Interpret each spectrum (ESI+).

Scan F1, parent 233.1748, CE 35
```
57.034; 100.0 "C3H5O+ (C9H20O3 lost)"
59.050; 38.0 "C3H7O+ (C9H18O3 lost)"
81.070; 6.7 "C6H9+ (C6H16O4 lost)"
81.877; 5.9
87.915; 6.4
88.034; 6.6
91.870; 7.7
99.081; 6.2 "C6H11O+ (C6H14O3 lost)"
166.130; 6.5
176.875; 7.6
```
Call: The ion is C12H25O4+. Confidence 0.98. It comes off at 11.9 min.
Chance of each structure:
C=CCOCC(C)OCC(C)OCC(C)O as [M+H]+ 5%
Tetrapropylene glycol, CC(O)COC(C)COC(C)COC(C)CO as [M+H-H2O]+ 5%
none of these 90%

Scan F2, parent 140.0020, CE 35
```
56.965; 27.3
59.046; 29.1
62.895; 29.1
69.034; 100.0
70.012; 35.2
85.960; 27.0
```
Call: Not annotated. It comes off at 12.0 min.

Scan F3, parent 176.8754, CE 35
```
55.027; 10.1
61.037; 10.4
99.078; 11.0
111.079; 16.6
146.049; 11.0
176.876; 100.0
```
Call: No confident match or formula. It comes off at 12.0 min.

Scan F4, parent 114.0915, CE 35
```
55.018; 2.5 "C3H3O+ (C3H9N lost)"
55.055; 5.4 "C4H7+ (C2H5NO lost)"
67.055; 2.8 "C5H7+ (CH5NO lost)"
68.050; 1.8 "C4H6N+ (C2H6O lost)"
69.070; 12.8 "C5H9+ (CH3NO lost)"
71.049; 0.7 "C4H7O+ (C2H5N lost)"
72.081; 1.9 "C4H10N+ (C2H2O lost)"
77.039; 1.2
79.055; 16.2 "C6H7+ (H2O + NH3 lost)"
86.097; 0.9 "C5H12N+ (CO lost)"
95.049; 1.3
96.081; 8.1 "C6H10N+ (H2O lost)"
97.065; 2.8 "C6H9O+ (NH3 lost)"
114.092; 100.0 "C6H12NO+ precursor"
```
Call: The ion is C6H12NO+. Confidence 1.00. It comes off at 12.0 min.

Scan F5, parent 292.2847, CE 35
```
57.070; 43.0 "C4H9+"
59.050; 100.0 "C3H7O+"
69.070; 4.3 "C5H9+"
71.086; 47.2 "C5H11+"
83.086; 2.1
85.102; 38.4 "C6H13+"
117.092; 13.8 "C6H13O2+ (C10H25NO lost)"
135.102; 5.9 "C6H15O3+ (C10H23N lost)"
141.164; 2.3
```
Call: Ion C16H38NO3+, likely [M+NH4]+ of C16H34O3; structure open. Confidence 0.95. It comes off at 11.9 min.

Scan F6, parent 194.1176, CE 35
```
58.065; 35.0 "C3H8N+ (C8H8O2 lost)"
59.049; 56.8 "C3H7O+ (C8H9NO lost)"
89.031; 12.7
107.050; 49.4 "C7H7O+ (C4H9NO lost)"
116.964; 12.4
135.044; 100.0 "C8H7O2+ (C3H9N lost)"
139.112; 14.6 "C9H15O+ (C2HNO lost)"
149.060; 13.0 "C9H9O2+ (C2H7N lost)"
149.968; 12.3
149.985; 14.6
149.992; 16.5
194.118; 57.0 "C11H16NO2+ precursor"
```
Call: The ion is C11H16NO2+. Confidence 1.00. It comes off at 11.9 min.
Chance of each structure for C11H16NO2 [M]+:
(4-carboxyphenyl)methyl-trimethylazanium, C[N+](C)(C)Cc1ccc(C(=O)O)cc1 33%
none of these 67%

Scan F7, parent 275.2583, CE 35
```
57.070; 29.1 "C4H9+"
59.050; 100.0 "C3H7O+"
69.070; 4.1 "C5H9+"
71.086; 65.5 "C5H11+"
83.086; 2.7
85.102; 50.3 "C6H13+ (C10H22O3 lost)"
117.092; 7.2 "C6H13O2+ (C10H22O lost)"
```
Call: Ion C16H35O3+, likely [M+H]+ of C16H34O3; structure open. Confidence 0.99. It comes off at 11.9 min.
Chance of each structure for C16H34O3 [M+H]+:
1-(1-decoxypropan-2-yloxy)propan-2-ol, CCCCCCCCCCOCC(C)OCC(C)O 11%
CC(C)CCCC(C)CCOCC(C)OCC(C)O (in silico) 8%
none of these 81%

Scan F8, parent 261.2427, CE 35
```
57.070; 37.5 "C4H9+"
59.050; 100.0 "C3H7O+"
62.960; 2.3
71.086; 25.7 "C5H11+ (C10H22O3 lost)"
85.035; 2.3
85.102; 20.4 "C6H13+ (C9H20O3 lost)"
103.076; 31.4 "C5H11O2+ (C10H22O lost)"
112.896; 21.3
117.960; 2.2
121.086; 2.5
160.902; 2.8
176.876; 3.1
202.141; 2.2
205.982; 2.4
```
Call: Ion C15H33O3+, likely [M+H]+ of C15H32O3; structure open. Likely class: Organooxygen compounds. Confidence 0.97. It comes off at 12.0 min.
Chance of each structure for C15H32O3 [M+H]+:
1-[2-(2-methoxyethoxy)ethoxy]decane, CCCCCCCCCCOCCOCCOC 45%
none of these 55%

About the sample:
Organism or sample type: Vibrio cholerae
Mass spectrometer: Thermo Fusion Orbitrap
Study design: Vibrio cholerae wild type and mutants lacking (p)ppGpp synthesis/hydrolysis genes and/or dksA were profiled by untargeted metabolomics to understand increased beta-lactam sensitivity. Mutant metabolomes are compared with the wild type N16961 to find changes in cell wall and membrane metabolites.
Sample metadata: strain: N16961 background; method: hilic pos; material: bacterial cells
Study: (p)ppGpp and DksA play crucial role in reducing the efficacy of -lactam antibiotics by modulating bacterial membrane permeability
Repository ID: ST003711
